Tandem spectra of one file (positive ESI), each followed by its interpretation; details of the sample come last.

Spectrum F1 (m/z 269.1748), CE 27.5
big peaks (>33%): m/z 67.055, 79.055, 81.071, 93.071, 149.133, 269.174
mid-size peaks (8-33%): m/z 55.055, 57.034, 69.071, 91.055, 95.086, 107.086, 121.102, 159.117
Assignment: Ion formula C15H25O4+; adduct and structure open. (p = 1.00).
Annotated peaks: 55.055 = C4H7+ | 57.034 = C3H5O+ | 67.055 = C5H7+ | 69.071 = C5H9+ | 79.055 = C6H7+ | 81.071 = C6H9+ | 91.055 = C7H7+ | 93.071 = C7H9+ | 95.086 = C7H11+ | 107.086 = C8H11+ | 121.102 = C9H13+ | 149.133 = C11H17+ | 159.117 = C12H15+ | 269.174 = precursor

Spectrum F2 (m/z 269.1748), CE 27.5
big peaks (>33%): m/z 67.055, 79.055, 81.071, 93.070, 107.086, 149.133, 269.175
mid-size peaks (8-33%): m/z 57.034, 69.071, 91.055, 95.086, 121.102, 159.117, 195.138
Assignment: Ion formula C15H25O4+; adduct and structure open. (p = 1.00).
Annotated peaks: 57.034 = C3H5O+ | 67.055 = C5H7+ | 69.071 = C5H9+ | 79.055 = C6H7+ | 81.071 = C6H9+ | 91.055 = C7H7+ | 93.070 = C7H9+ | 95.086 = C7H11+ | 107.086 = C8H11+ | 121.102 = C9H13+ | 149.133 = C11H17+ | 159.117 = C12H15+ | 195.138 = C12H19O2+ | 269.175 = precursor

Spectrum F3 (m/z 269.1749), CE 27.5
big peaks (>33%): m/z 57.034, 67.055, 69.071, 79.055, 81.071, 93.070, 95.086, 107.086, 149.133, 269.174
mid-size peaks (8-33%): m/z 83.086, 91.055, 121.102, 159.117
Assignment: Ion formula C15H25O4+; adduct and structure open. (p = 1.00).
Annotated peaks: 57.034 = C3H5O+ | 67.055 = C5H7+ | 69.071 = C5H9+ | 79.055 = C6H7+ | 81.071 = C6H9+ | 83.086 = C6H11+ | 91.055 = C7H7+ | 93.070 = C7H9+ | 95.086 = C7H11+ | 107.086 = C8H11+ | 121.102 = C9H13+ | 149.133 = C11H17+ | 159.117 = C12H15+ | 269.174 = precursor

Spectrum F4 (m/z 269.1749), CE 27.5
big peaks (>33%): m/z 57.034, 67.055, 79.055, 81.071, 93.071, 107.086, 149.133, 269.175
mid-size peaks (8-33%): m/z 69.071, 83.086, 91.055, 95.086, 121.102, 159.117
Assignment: Ion formula C15H25O4+; adduct and structure open. (p = 1.00).
Annotated peaks: 57.034 = C3H5O+ | 67.055 = C5H7+ | 69.071 = C5H9+ | 79.055 = C6H7+ | 81.071 = C6H9+ | 83.086 = C6H11+ | 91.055 = C7H7+ | 93.071 = C7H9+ | 95.086 = C7H11+ | 107.086 = C8H11+ | 121.102 = C9H13+ | 149.133 = C11H17+ | 159.117 = C12H15+ | 269.175 = precursor

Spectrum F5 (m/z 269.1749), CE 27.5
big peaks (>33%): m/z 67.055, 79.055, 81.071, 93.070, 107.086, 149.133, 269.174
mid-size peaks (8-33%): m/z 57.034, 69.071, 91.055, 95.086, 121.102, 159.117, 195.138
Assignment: Ion formula C15H25O4+; adduct and structure open. (p = 1.00).
Annotated peaks: 57.034 = C3H5O+ | 67.055 = C5H7+ | 69.071 = C5H9+ | 79.055 = C6H7+ | 81.071 = C6H9+ | 91.055 = C7H7+ | 93.070 = C7H9+ | 95.086 = C7H11+ | 107.086 = C8H11+ | 121.102 = C9H13+ | 149.133 = C11H17+ | 159.117 = C12H15+ | 195.138 = C12H19O2+ | 269.174 = precursor

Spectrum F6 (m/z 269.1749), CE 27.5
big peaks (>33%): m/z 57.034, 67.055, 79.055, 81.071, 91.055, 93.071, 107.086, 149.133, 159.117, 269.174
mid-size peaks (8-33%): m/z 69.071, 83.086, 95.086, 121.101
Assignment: Ion formula C15H25O4+; adduct and structure open. (p = 1.00).
Annotated peaks: 57.034 = C3H5O+ | 67.055 = C5H7+ | 69.071 = C5H9+ | 79.055 = C6H7+ | 81.071 = C6H9+ | 83.086 = C6H11+ | 91.055 = C7H7+ | 93.071 = C7H9+ | 95.086 = C7H11+ | 107.086 = C8H11+ | 121.101 = C9H13+ | 149.133 = C11H17+ | 159.117 = C12H15+ | 269.174 = precursor

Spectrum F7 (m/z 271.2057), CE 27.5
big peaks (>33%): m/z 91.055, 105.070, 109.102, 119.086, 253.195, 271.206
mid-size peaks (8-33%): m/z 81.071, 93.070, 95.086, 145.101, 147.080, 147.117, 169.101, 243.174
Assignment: Ion formula C19H27O+; adduct and structure open. (p = 1.00).
Annotated peaks: 81.071 = C6H9+ | 91.055 = C7H7+ | 93.070 = C7H9+ | 95.086 = C7H11+ | 105.070 = C8H9+ | 109.102 = C8H13+ | 119.086 = C9H11+ | 145.101 = C11H13+ | 147.080 = C10H11O+ | 147.117 = C11H15+ | 169.101 = C13H13+ | 243.174 = C17H23O+ | 253.195 = C19H25+ | 271.206 = precursor

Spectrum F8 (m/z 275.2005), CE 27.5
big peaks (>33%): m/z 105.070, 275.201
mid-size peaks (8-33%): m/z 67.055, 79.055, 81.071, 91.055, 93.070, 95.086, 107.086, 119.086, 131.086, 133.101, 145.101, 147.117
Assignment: Ion formula C18H27O2+; adduct and structure open. Class: Fatty Acyls. (p = 1.00).
Annotated peaks: 67.055 = C5H7+ | 79.055 = C6H7+ | 81.071 = C6H9+ | 91.055 = C7H7+ | 93.070 = C7H9+ | 95.086 = C7H11+ | 105.070 = C8H9+ | 107.086 = C8H11+ | 119.086 = C9H11+ | 131.086 = C10H11+ | 133.101 = C10H13+ | 145.101 = C11H13+ | 147.117 = C11H15+ | 275.201 = precursor

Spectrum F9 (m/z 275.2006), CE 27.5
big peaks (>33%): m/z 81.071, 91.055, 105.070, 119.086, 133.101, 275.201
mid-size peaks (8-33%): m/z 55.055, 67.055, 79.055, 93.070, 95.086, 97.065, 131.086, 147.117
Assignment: Ion formula C18H27O2+; adduct and structure open. Class: Fatty Acyls. (p = 1.00).
Annotated peaks: 55.055 = C4H7+ | 67.055 = C5H7+ | 79.055 = C6H7+ | 81.071 = C6H9+ | 91.055 = C7H7+ | 93.070 = C7H9+ | 95.086 = C7H11+ | 97.065 = C6H9O+ | 105.070 = C8H9+ | 119.086 = C9H11+ | 131.086 = C10H11+ | 133.101 = C10H13+ | 147.117 = C11H15+ | 275.201 = precursor

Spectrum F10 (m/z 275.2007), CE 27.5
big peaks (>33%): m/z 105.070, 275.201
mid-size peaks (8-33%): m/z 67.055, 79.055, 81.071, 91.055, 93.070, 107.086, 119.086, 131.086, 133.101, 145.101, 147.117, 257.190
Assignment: Ion formula C18H27O2+; adduct and structure open. Class: Fatty Acyls. (p = 1.00).
Annotated peaks: 67.055 = C5H7+ | 79.055 = C6H7+ | 81.071 = C6H9+ | 91.055 = C7H7+ | 93.070 = C7H9+ | 105.070 = C8H9+ | 107.086 = C8H11+ | 119.086 = C9H11+ | 131.086 = C10H11+ | 133.101 = C10H13+ | 145.101 = C11H13+ | 147.117 = C11H15+ | 257.190 = C18H25O+ | 275.201 = precursor

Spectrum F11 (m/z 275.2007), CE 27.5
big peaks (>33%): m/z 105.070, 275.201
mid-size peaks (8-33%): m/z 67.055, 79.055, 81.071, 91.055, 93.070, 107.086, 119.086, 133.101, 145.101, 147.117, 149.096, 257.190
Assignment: Ion formula C18H27O2+; adduct and structure open. Class: Fatty Acyls. (p = 1.00).
Annotated peaks: 67.055 = C5H7+ | 79.055 = C6H7+ | 81.071 = C6H9+ | 91.055 = C7H7+ | 93.070 = C7H9+ | 105.070 = C8H9+ | 107.086 = C8H11+ | 119.086 = C9H11+ | 133.101 = C10H13+ | 145.101 = C11H13+ | 147.117 = C11H15+ | 149.096 = C10H13O+ | 257.190 = C18H25O+ | 275.201 = precursor

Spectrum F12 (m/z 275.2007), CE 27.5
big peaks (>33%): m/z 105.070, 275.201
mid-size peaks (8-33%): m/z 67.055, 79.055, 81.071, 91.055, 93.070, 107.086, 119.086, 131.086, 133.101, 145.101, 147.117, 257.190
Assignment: Ion formula C18H27O2+; adduct and structure open. Class: Fatty Acyls. (p = 1.00).
Annotated peaks: 67.055 = C5H7+ | 79.055 = C6H7+ | 81.071 = C6H9+ | 91.055 = C7H7+ | 93.070 = C7H9+ | 105.070 = C8H9+ | 107.086 = C8H11+ | 119.086 = C9H11+ | 131.086 = C10H11+ | 133.101 = C10H13+ | 145.101 = C11H13+ | 147.117 = C11H15+ | 257.190 = C18H25O+ | 275.201 = precursor

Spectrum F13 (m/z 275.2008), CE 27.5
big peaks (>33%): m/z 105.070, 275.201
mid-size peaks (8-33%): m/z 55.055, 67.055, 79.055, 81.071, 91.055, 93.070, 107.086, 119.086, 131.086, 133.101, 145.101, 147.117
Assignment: Ion formula C18H27O2+; adduct and structure open. Class: Fatty Acyls. (p = 1.00).
Annotated peaks: 55.055 = C4H7+ | 67.055 = C5H7+ | 79.055 = C6H7+ | 81.071 = C6H9+ | 91.055 = C7H7+ | 93.070 = C7H9+ | 105.070 = C8H9+ | 107.086 = C8H11+ | 119.086 = C9H11+ | 131.086 = C10H11+ | 133.101 = C10H13+ | 145.101 = C11H13+ | 147.117 = C11H15+ | 275.201 = precursor

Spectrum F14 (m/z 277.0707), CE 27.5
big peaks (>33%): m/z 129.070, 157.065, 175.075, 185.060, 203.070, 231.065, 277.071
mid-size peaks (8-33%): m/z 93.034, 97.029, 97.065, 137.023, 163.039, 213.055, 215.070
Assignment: C14H13O6+; most likely C14H12O6 as [M+H]+. No structure assigned. (p = 0.75).
Annotated peaks: 93.034 = C6H5O+ | 97.029 = C5H5O2+ | 97.065 = C6H9O+ | 129.070 = C10H9+ | 137.023 = C7H5O3+ | 157.065 = C11H9O+ | 163.039 = C9H7O3+ | 175.075 = C11H11O2+ | 185.060 = C12H9O2+ | 203.070 = C12H11O3+ | 213.055 = C13H9O3+ | 215.070 = C13H11O3+ | 231.065 = C13H11O4+ | 277.071 = precursor

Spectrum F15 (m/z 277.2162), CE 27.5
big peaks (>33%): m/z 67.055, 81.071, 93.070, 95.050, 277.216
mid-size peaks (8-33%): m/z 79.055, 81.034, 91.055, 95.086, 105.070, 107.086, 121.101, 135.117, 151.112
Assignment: Ion formula C18H29O2+; adduct and structure open. (p = 1.00).
Annotated peaks: 67.055 = C5H7+ | 79.055 = C6H7+ | 81.034 = C5H5O+ | 81.071 = C6H9+ | 91.055 = C7H7+ | 93.070 = C7H9+ | 95.050 = C6H7O+ | 95.086 = C7H11+ | 105.070 = C8H9+ | 107.086 = C8H11+ | 121.101 = C9H13+ | 135.117 = C10H15+ | 151.112 = C10H15O+ | 277.216 = precursor

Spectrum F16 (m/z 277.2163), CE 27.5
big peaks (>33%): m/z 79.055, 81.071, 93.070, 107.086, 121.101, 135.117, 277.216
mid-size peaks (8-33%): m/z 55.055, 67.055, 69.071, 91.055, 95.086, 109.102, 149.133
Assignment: Ion formula C18H29O2+; adduct and structure open. Class: Fatty Acyls. (p = 1.00).
Annotated peaks: 55.055 = C4H7+ | 67.055 = C5H7+ | 69.071 = C5H9+ | 79.055 = C6H7+ | 81.071 = C6H9+ | 91.055 = C7H7+ | 93.070 = C7H9+ | 95.086 = C7H11+ | 107.086 = C8H11+ | 109.102 = C8H13+ | 121.101 = C9H13+ | 135.117 = C10H15+ | 149.133 = C11H17+ | 277.216 = precursor

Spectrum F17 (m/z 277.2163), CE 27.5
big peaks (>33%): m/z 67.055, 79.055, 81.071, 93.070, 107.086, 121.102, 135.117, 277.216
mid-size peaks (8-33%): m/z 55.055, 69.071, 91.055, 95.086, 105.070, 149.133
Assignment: Ion formula C18H29O2+; adduct and structure open. Class: Fatty Acyls. (p = 1.00).
Annotated peaks: 55.055 = C4H7+ | 67.055 = C5H7+ | 69.071 = C5H9+ | 79.055 = C6H7+ | 81.071 = C6H9+ | 91.055 = C7H7+ | 93.070 = C7H9+ | 95.086 = C7H11+ | 105.070 = C8H9+ | 107.086 = C8H11+ | 121.102 = C9H13+ | 135.117 = C10H15+ | 149.133 = C11H17+ | 277.216 = precursor

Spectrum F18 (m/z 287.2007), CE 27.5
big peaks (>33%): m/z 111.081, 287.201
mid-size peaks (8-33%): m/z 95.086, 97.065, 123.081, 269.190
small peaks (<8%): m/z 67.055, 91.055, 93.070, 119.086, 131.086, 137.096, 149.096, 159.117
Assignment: C19H27O2+; most likely C19H26O2 as [M+H]+. No structure assigned. (p = 0.90).
Annotated peaks: 91.055 = C7H7+ | 93.070 = C7H9+ | 95.086 = C7H11+ | 97.065 = C6H9O+ | 111.081 = C7H11O+ | 119.086 = C9H11+ | 123.081 = C8H11O+ | 137.096 = C9H13O+ | 149.096 = C10H13O+ | 159.117 = C12H15+ | 269.190 = C19H25O+ | 287.201 = precursor

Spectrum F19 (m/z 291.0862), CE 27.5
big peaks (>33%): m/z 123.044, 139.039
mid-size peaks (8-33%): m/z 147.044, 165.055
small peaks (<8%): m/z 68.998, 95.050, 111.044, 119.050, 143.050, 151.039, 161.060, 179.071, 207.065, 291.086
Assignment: C15H14O6, seen as [M+H]+. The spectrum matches epicatechin, C1(O)Cc2c(O)cc(O)cc2OC1c1ccc(O)c(O)c1 (MSI level 2). The isomer 3`,4,4`,5,7-Pentahydroxyflavan (Oc1cc(O)c2c(c1)OC(c1ccc(O)c(O)c1)CC2O) fits about as well. Class: Phenylpropanoids and polyketides / Flavonoids.
Annotated peaks: 68.998 = C3HO2+ | 95.050 = C6H7O+ | 111.044 = C6H7O2+ | 119.050 = C8H7O+ | 123.044 = C7H7O2+ | 139.039 = C7H7O3+ | 143.050 = C10H7O+ | 147.044 = C9H7O2+ | 151.039 = C8H7O3+ | 161.060 = C10H9O2+ | 165.055 = C9H9O3+ | 179.071 = C10H11O3+ | 207.065 = C11H11O4+ | 291.086 = precursor

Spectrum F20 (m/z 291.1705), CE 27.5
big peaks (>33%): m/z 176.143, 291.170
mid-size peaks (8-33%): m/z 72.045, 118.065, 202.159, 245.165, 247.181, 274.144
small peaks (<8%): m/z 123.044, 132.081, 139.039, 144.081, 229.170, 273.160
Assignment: Ion formula C16H23N2O3+; adduct and structure open. (p = 0.98).
Annotated peaks: 72.045 = C3H6NO+ | 118.065 = C8H8N+ | 123.044 = C7H7O2+ | 132.081 = C9H10N+ | 139.039 = C7H7O3+ | 144.081 = C10H10N+ | 176.143 = C12H18N+ | 202.159 = C14H20N+ | 229.170 = C15H21N2+ | 245.165 = C15H21N2O+ | 247.181 = C15H23N2O+ | 273.160 = C16H21N2O2+ | 274.144 = C16H20NO3+ | 291.170 = precursor

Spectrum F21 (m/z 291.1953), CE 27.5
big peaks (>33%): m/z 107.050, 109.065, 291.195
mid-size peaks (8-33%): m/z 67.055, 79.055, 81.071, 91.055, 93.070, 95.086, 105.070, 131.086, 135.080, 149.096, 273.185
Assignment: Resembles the [M+H-H2O]+ spectrum of FA 18:3;O2 (m/z 293.2111); the precursor differs by -H2. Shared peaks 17, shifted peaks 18. That gives C18H27O3+. The formula is firmer than the structure.
Annotated peaks: 67.055 = C5H7+ | 79.055 = C6H7+ | 81.071 = C6H9+ | 91.055 = C7H7+ | 93.070 = C7H9+ | 95.086 = C7H11+ | 105.070 = C8H9+ | 107.050 = C7H7O+ | 109.065 = C7H9O+ | 131.086 = C10H11+ | 135.080 = C9H11O+ | 149.096 = C10H13O+ | 273.185 = C18H25O2+ | 291.195 = precursor

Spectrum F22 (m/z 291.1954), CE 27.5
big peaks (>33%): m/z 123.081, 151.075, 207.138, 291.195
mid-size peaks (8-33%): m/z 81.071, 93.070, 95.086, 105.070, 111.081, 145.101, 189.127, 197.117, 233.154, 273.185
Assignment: Ion formula C18H27O3+; adduct and structure open. (p = 0.99).
Annotated peaks: 81.071 = C6H9+ | 93.070 = C7H9+ | 95.086 = C7H11+ | 105.070 = C8H9+ | 111.081 = C7H11O+ | 123.081 = C8H11O+ | 145.101 = C11H13+ | 151.075 = C9H11O2+ | 189.127 = C13H17O+ | 197.117 = C11H17O3+ | 207.138 = C13H19O2+ | 233.154 = C15H21O2+ | 273.185 = C18H25O2+ | 291.195 = precursor

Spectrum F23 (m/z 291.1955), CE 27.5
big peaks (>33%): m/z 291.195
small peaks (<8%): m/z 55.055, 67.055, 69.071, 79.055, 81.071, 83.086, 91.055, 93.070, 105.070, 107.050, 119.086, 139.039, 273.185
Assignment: Ion formula C18H27O3+; adduct and structure open. (p = 1.00).
Annotated peaks: 55.055 = C4H7+ | 67.055 = C5H7+ | 69.071 = C5H9+ | 79.055 = C6H7+ | 81.071 = C6H9+ | 83.086 = C6H11+ | 91.055 = C7H7+ | 93.070 = C7H9+ | 105.070 = C8H9+ | 107.050 = C7H7O+ | 119.086 = C9H11+ | 139.039 = C7H7O3+ | 273.185 = C18H25O2+ | 291.195 = precursor

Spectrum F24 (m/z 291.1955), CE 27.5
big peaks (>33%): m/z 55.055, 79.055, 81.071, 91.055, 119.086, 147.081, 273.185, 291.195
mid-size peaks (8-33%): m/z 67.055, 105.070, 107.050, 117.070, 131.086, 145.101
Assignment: Ion formula C18H27O3+; adduct and structure open. (p = 1.00).
Annotated peaks: 55.055 = C4H7+ | 67.055 = C5H7+ | 79.055 = C6H7+ | 81.071 = C6H9+ | 91.055 = C7H7+ | 105.070 = C8H9+ | 107.050 = C7H7O+ | 117.070 = C9H9+ | 119.086 = C9H11+ | 131.086 = C10H11+ | 145.101 = C11H13+ | 147.081 = C10H11O+ | 273.185 = C18H25O2+ | 291.195 = precursor

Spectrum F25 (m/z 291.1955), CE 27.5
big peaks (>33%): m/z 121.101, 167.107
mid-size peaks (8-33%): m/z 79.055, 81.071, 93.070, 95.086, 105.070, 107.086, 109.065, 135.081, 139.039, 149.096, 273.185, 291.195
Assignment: Ion formula C18H27O3+; adduct and structure open. (p = 1.00).
Annotated peaks: 79.055 = C6H7+ | 81.071 = C6H9+ | 93.070 = C7H9+ | 95.086 = C7H11+ | 105.070 = C8H9+ | 107.086 = C8H11+ | 109.065 = C7H9O+ | 121.101 = C9H13+ | 135.081 = C9H11O+ | 139.039 = C7H7O3+ | 149.096 = C10H13O+ | 167.107 = C10H15O2+ | 273.185 = C18H25O2+ | 291.195 = precursor

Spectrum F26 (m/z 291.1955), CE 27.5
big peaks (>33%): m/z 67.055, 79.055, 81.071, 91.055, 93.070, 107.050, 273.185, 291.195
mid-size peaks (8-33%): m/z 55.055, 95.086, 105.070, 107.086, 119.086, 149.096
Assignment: Ion formula C18H27O3+; adduct and structure open. (p = 1.00).
Annotated peaks: 55.055 = C4H7+ | 67.055 = C5H7+ | 79.055 = C6H7+ | 81.071 = C6H9+ | 91.055 = C7H7+ | 93.070 = C7H9+ | 95.086 = C7H11+ | 105.070 = C8H9+ | 107.050 = C7H7O+ | 107.086 = C8H11+ | 119.086 = C9H11+ | 149.096 = C10H13O+ | 273.185 = C18H25O2+ | 291.195 = precursor

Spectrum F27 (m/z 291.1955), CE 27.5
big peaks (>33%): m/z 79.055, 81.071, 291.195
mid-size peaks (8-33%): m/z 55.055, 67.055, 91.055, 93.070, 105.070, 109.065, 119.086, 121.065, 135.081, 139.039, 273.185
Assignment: Ion formula C18H27O3+; adduct and structure open. (p = 1.00).
Annotated peaks: 55.055 = C4H7+ | 67.055 = C5H7+ | 79.055 = C6H7+ | 81.071 = C6H9+ | 91.055 = C7H7+ | 93.070 = C7H9+ | 105.070 = C8H9+ | 109.065 = C7H9O+ | 119.086 = C9H11+ | 121.065 = C8H9O+ | 135.081 = C9H11O+ | 139.039 = C7H7O3+ | 273.185 = C18H25O2+ | 291.195 = precursor

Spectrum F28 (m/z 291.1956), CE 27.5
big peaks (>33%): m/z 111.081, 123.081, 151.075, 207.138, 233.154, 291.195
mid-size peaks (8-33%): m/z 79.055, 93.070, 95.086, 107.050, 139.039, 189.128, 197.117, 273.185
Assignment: Ion formula C18H27O3+; adduct and structure open. (p = 0.99).
Annotated peaks: 79.055 = C6H7+ | 93.070 = C7H9+ | 95.086 = C7H11+ | 107.050 = C7H7O+ | 111.081 = C7H11O+ | 123.081 = C8H11O+ | 139.039 = C7H7O3+ | 151.075 = C9H11O2+ | 189.128 = C13H17O+ | 197.117 = C11H17O3+ | 207.138 = C13H19O2+ | 233.154 = C15H21O2+ | 273.185 = C18H25O2+ | 291.195 = precursor

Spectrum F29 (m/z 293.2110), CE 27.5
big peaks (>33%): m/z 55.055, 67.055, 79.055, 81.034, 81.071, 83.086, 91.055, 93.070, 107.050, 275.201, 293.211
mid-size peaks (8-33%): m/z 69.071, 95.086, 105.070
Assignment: Ion formula C18H29O3+; adduct and structure open. (p = 0.99).
Annotated peaks: 55.055 = C4H7+ | 67.055 = C5H7+ | 69.071 = C5H9+ | 79.055 = C6H7+ | 81.034 = C5H5O+ | 81.071 = C6H9+ | 83.086 = C6H11+ | 91.055 = C7H7+ | 93.070 = C7H9+ | 95.086 = C7H11+ | 105.070 = C8H9+ | 107.050 = C7H7O+ | 275.201 = C18H27O2+ | 293.211 = precursor

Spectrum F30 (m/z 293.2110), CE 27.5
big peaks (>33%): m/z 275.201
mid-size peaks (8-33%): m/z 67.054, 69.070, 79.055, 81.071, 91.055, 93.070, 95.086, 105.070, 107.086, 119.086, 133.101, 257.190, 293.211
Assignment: C18H29O3+; most likely C18H28O3 as [M+H]+. No structure assigned. Class: Fatty Acyls. (p = 0.82).
Annotated peaks: 67.054 = C5H7+ | 69.070 = C5H9+ | 79.055 = C6H7+ | 81.071 = C6H9+ | 91.055 = C7H7+ | 93.070 = C7H9+ | 95.086 = C7H11+ | 105.070 = C8H9+ | 107.086 = C8H11+ | 119.086 = C9H11+ | 133.101 = C10H13+ | 257.190 = C18H25O+ | 275.201 = C18H27O2+ | 293.211 = precursor

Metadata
Source given for the study: Coffea arabica
Instrument: Q Exactive
Study: Reference metabolome of Coffea arabica, several tissues, redundant spectra removed
